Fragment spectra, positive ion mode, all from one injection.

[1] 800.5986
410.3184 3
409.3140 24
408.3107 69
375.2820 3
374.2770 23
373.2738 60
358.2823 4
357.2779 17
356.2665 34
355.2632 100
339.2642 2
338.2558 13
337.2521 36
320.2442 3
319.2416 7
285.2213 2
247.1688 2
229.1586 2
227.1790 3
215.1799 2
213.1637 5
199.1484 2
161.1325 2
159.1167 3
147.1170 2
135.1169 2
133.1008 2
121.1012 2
No confident match or formula. Eluted at 5.0 min.

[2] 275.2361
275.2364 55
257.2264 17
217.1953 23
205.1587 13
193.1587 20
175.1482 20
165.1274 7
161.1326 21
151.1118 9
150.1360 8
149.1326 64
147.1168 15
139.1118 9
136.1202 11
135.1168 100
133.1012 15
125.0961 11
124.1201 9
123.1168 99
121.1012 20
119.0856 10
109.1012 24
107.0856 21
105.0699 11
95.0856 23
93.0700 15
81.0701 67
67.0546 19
Composition C19H31O+; not identified further. Eluted at 5.0 min.
Peak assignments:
  275.2364 = C19H31O+ precursor
  257.2264 = C19H29+
  217.1953 = C16H25+
  205.1587 = C14H21O+
  193.1587 = C13H21O+
  175.1482 = C13H19+
  165.1274 = C11H17O+
  161.1326 = C12H17+
  151.1118 = C10H15O+
  149.1326 = C11H17+
  147.1168 = C11H15+
  139.1118 = C9H15O+
  135.1168 = C10H15+
  133.1012 = C10H13+
  125.0961 = C8H13O+
  123.1168 = C9H15+
  121.1012 = C9H13+
  119.0856 = C9H11+
  109.1012 = C8H13+
  107.0856 = C8H11+
  105.0699 = C8H9+
  95.0856 = C7H11+
  93.0700 = C7H9+
  81.0701 = C6H9+
  67.0546 = C5H7+

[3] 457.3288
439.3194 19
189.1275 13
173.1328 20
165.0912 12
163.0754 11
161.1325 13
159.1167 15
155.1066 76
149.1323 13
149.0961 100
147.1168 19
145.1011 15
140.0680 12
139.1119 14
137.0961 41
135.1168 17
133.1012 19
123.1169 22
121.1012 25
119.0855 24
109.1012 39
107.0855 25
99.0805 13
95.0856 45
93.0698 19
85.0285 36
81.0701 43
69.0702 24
Composition C29H45O4+; not identified further. Class: Prenol lipids. Eluted at 5.1 min.
Peak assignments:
  439.3194 = C29H43O3+
  189.1275 = C13H17O+
  173.1328 = C13H17+
  165.0912 = C10H13O2+
  163.0754 = C10H11O2+
  161.1325 = C12H17+
  159.1167 = C12H15+
  155.1066 = C9H15O2+
  149.1323 = C11H17+
  149.0961 = C10H13O+
  147.1168 = C11H15+
  145.1011 = C11H13+
  139.1119 = C9H15O+
  137.0961 = C9H13O+
  135.1168 = C10H15+
  133.1012 = C10H13+
  123.1169 = C9H15+
  121.1012 = C9H13+
  119.0855 = C9H11+
  109.1012 = C8H13+
  107.0855 = C8H11+
  99.0805 = C6H11O+
  95.0856 = C7H11+
  93.0698 = C7H9+
  85.0285 = C4H5O2+
  81.0701 = C6H9+
  69.0702 = C5H9+

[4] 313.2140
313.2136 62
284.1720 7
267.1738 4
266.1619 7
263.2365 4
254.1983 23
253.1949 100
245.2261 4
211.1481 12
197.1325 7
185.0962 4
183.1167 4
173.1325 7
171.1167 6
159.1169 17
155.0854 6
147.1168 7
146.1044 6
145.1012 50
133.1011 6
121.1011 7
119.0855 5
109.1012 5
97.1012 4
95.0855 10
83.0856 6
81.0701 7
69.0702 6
Formula only (level 4): ion C21H29O2+; adduct uncertain. Eluted at 5.2 min.
Peak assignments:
  313.2136 = C21H29O2+ precursor
  267.1738 = C19H23O+
  253.1949 = C19H25+
  211.1481 = C16H19+
  197.1325 = C15H17+
  183.1167 = C14H15+
  173.1325 = C13H17+
  171.1167 = C13H15+
  159.1169 = C12H15+
  155.0854 = C12H11+
  147.1168 = C11H15+
  145.1012 = C11H13+
  133.1011 = C10H13+
  121.1011 = C9H13+
  119.0855 = C9H11+
  109.1012 = C8H13+
  97.1012 = C7H13+
  95.0855 = C7H11+
  83.0856 = C6H11+
  81.0701 = C6H9+
  69.0702 = C5H9+

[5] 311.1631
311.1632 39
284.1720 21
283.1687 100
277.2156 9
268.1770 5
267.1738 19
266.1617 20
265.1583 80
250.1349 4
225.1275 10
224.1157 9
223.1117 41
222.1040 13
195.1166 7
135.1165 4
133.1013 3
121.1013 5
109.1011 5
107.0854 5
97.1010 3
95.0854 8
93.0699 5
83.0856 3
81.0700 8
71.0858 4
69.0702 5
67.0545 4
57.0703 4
Composition C20H23O3+; not identified further. Eluted at 5.2 min.
Peak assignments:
  311.1632 = C20H23O3+ precursor
  283.1687 = C19H23O2+
  267.1738 = C19H23O+
  265.1583 = C19H21O+
  225.1275 = C16H17O+
  223.1117 = C16H15O+
  195.1166 = C15H15+
  121.1013 = C9H13+
  109.1011 = C8H13+
  107.0854 = C8H11+
  95.0854 = C7H11+
  93.0699 = C7H9+
  81.0700 = C6H9+
  69.0702 = C5H9+

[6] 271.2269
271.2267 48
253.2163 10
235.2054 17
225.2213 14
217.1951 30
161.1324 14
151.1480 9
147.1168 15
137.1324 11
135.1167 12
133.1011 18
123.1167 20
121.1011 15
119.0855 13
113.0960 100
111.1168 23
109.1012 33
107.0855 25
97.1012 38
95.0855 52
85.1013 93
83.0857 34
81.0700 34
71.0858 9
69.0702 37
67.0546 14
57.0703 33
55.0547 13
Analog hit: 9,10-Dihydroxystearic acid | CCCCCCCCC(O)C(O)CCCCCCCC(=O)O | [M+H-H2O]+ | delta -28.0313 | -C2H4. That gives C16H31O3+. The scaffold is a hypothesis. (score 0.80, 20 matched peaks). Eluted at 5.2 min.
Peak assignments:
  271.2267 = C16H31O3+ precursor
  235.2054 = C16H27O+
  225.2213 = C15H29O+
  217.1951 = C16H25+
  147.1168 = C11H15+
  133.1011 = C10H13+
  123.1167 = C9H15+
  119.0855 = C9H11+
  113.0960 = C7H13O+
  111.1168 = C8H15+
  109.1012 = C8H13+
  97.1012 = C7H13+
  95.0855 = C7H11+
  85.1013 = C6H13+
  83.0857 = C6H11+
  81.0700 = C6H9+
  71.0858 = C5H11+
  69.0702 = C5H9+
  67.0546 = C5H7+
  57.0703 = C4H9+
  55.0547 = C4H7+

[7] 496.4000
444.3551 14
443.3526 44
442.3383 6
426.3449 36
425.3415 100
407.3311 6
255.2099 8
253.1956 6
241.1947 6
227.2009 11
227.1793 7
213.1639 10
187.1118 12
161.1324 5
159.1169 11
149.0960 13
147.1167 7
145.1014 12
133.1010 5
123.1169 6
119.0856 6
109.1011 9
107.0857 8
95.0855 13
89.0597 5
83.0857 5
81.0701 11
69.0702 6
Ion C29H54NO5+, likely [M+NH4]+ of C29H50O5; structure open. Eluted at 5.3 min.
Peak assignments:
  443.3526 = C29H47O3+
  425.3415 = C29H45O2+
  407.3311 = C29H43O+
  255.2099 = C19H27+
  253.1956 = C19H25+
  241.1947 = C18H25+
  227.2009 = C14H27O2+
  227.1793 = C17H23+
  213.1639 = C16H21+
  187.1118 = C13H15O+
  161.1324 = C12H17+
  159.1169 = C12H15+
  149.0960 = C10H13O+
  147.1167 = C11H15+
  145.1014 = C11H13+
  133.1010 = C10H13+
  123.1169 = C9H15+
  119.0856 = C9H11+
  109.1011 = C8H13+
  107.0857 = C8H11+
  95.0855 = C7H11+
  83.0857 = C6H11+
  81.0701 = C6H9+
  69.0702 = C5H9+

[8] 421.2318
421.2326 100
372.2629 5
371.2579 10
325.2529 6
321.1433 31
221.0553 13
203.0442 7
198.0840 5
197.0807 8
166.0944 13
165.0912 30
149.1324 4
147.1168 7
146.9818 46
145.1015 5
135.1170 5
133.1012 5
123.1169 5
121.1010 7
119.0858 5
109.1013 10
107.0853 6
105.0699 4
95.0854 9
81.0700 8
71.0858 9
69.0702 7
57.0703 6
Best structure, with high confidence: Tri(butoxyethyl)phosphate, CCCCOCCOP(=O)(OCCOCCCC)OCCOCCCC (C18H39O7P, [M+Na]+). Eluted at 5.3 min.
Possible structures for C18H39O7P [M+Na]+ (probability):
  Tri(butoxyethyl)phosphate, CCCCOCCOP(=O)(OCCOCCCC)OCCOCCCC, p=1.00
  not listed, p=0.00
Peak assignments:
  421.2326 = C18H39NaO7P+ precursor
  325.2529 = C16H38O4P+
  321.1433 = C12H27NaO6P+
  221.0553 = C6H15NaO5P+
  203.0442 = C6H13NaO4P+
  197.0807 = C10H13O4+
  165.0912 = C10H13O2+
  149.1324 = C11H17+
  147.1168 = C11H15+
  146.9818 = C2H5NaO4P+
  145.1015 = C11H13+
  135.1170 = C10H15+
  133.1012 = C10H13+
  123.1169 = C9H15+
  121.1010 = C9H13+
  119.0858 = C9H11+
  109.1013 = C8H13+
  107.0853 = C8H11+
  105.0699 = C8H9+
  95.0854 = C7H11+
  81.0700 = C6H9+
  71.0858 = C5H11+
  69.0702 = C5H9+
  57.0703 = C4H9+ (piece *CCCC)

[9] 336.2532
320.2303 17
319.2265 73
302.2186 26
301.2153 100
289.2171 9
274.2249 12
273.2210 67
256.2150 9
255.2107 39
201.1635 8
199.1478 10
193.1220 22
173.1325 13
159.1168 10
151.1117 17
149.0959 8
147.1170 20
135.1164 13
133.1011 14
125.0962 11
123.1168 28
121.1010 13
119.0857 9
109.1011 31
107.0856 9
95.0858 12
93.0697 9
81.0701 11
Ion C20H34NO3+, likely [M+NH4]+ of C20H30O3; structure open. Eluted at 5.3 min.
Possible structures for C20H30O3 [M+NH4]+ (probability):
  Isosteviol, CC12CCC3C(CCC4C(C)(C(=O)O)CCCC34C)(CC1=O)C2, p=0.31
  CC(C)C1=CC2(O)CCC3C(C)(C)CCCC34C(=O)OC24CC1, p=0.05
  not listed, p=0.64
Peak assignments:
  319.2265 = C20H31O3+
  301.2153 = C20H29O2+
  289.2171 = C19H29O2+
  273.2210 = C19H29O+
  255.2107 = C19H27+
  201.1635 = C15H21+
  193.1220 = C12H17O2+
  173.1325 = C13H17+
  159.1168 = C12H15+
  151.1117 = C10H15O+
  149.0959 = C10H13O+
  147.1170 = C11H15+
  135.1164 = C10H15+
  133.1011 = C10H13+
  125.0962 = C8H13O+
  123.1168 = C9H15+
  121.1010 = C9H13+
  119.0857 = C9H11+
  109.1011 = C8H13+
  107.0856 = C8H11+
  95.0858 = C7H11+
  93.0697 = C7H9+
  81.0701 = C6H9+

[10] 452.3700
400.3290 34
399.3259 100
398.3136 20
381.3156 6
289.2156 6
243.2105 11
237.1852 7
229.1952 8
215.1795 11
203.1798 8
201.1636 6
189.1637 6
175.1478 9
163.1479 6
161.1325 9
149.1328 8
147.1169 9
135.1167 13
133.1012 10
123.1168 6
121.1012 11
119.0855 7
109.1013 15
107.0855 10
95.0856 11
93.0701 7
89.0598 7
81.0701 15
Ion C27H50NO4+, likely [M+NH4]+ of C27H46O4; structure open. Eluted at 5.4 min.
Possible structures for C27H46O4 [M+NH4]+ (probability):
  3beta,7beta-Dihydroxy-5beta-cholestan-26-oic acid, CC(CCCC(C)C1CCC2C3C(O)CC4CC(O)CCC4(C)C3CCC12C)C(=O)O, p=0.29
  3beta,12alpha-Dihydroxy-5beta-cholestan-26-oic acid, CC(CCCC(C)C1CCC2C3CCC4CC(O)CCC4(C)C3CC(O)C12C)C(=O)O, p=0.10
  not listed, p=0.61
Peak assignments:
  399.3259 = C27H43O2+
  381.3156 = C27H41O+
  243.2105 = C18H27+
  237.1852 = C15H25O2+
  229.1952 = C17H25+
  215.1795 = C16H23+
  203.1798 = C15H23+
  201.1636 = C15H21+
  189.1637 = C14H21+
  175.1478 = C13H19+
  163.1479 = C12H19+
  161.1325 = C12H17+
  149.1328 = C11H17+
  147.1169 = C11H15+
  135.1167 = C10H15+
  133.1012 = C10H13+
  123.1168 = C9H15+
  121.1012 = C9H13+
  119.0855 = C9H11+
  109.1013 = C8H13+
  107.0855 = C8H11+
  95.0856 = C7H11+
  93.0701 = C7H9+
  81.0701 = C6H9+

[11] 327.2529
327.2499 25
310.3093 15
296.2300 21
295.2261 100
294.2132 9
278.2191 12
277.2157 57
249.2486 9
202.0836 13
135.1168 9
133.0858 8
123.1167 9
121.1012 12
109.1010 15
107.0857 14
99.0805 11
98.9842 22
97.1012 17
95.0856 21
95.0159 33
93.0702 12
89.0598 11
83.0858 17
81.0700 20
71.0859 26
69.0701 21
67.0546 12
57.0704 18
Ion C19H35O4+, likely [M+H]+ of C19H34O4; structure open. Eluted at 5.4 min.
Peak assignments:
  327.2499 = C19H35O4+ precursor
  295.2261 = C18H31O3+
  277.2157 = C18H29O2+
  135.1168 = C10H15+
  123.1167 = C9H15+
  121.1012 = C9H13+
  109.1010 = C8H13+
  107.0857 = C8H11+
  99.0805 = C6H11O+
  97.1012 = C7H13+
  95.0856 = C7H11+
  93.0702 = C7H9+
  83.0858 = C6H11+
  81.0700 = C6H9+
  71.0859 = C5H11+
  69.0701 = C5H9+
  67.0546 = C5H7+
  57.0704 = C4H9+

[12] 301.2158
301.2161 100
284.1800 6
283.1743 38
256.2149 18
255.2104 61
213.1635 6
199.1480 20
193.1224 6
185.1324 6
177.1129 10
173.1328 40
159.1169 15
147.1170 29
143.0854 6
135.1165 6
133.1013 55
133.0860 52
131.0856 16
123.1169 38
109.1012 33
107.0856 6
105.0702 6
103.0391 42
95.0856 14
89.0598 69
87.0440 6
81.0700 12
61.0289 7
Composition C20H29O2+; not identified further. Eluted at 5.7 min.
Peak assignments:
  301.2161 = C20H29O2+ precursor
  255.2104 = C19H27+
  213.1635 = C16H21+
  199.1480 = C15H19+
  193.1224 = C12H17O2+
  185.1324 = C14H17+
  173.1328 = C13H17+
  159.1169 = C12H15+
  147.1170 = C11H15+
  143.0854 = C11H11+
  135.1165 = C10H15+
  133.1013 = C10H13+
  131.0856 = C10H11+
  123.1169 = C9H15+
  109.1012 = C8H13+
  107.0856 = C8H11+
  105.0702 = C8H9+
  95.0856 = C7H11+
  87.0440 = C4H7O2+
  81.0700 = C6H9+
  61.0289 = C2H5O2+

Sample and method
Organism or sample type: Rattus norvegicus
MS platform: Q Exactive
Study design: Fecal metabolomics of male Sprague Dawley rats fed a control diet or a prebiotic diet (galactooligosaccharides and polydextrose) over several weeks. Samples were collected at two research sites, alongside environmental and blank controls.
This injection: material: feces
Dataset: ONR RatStudy
Tags: Sleep Deprivation
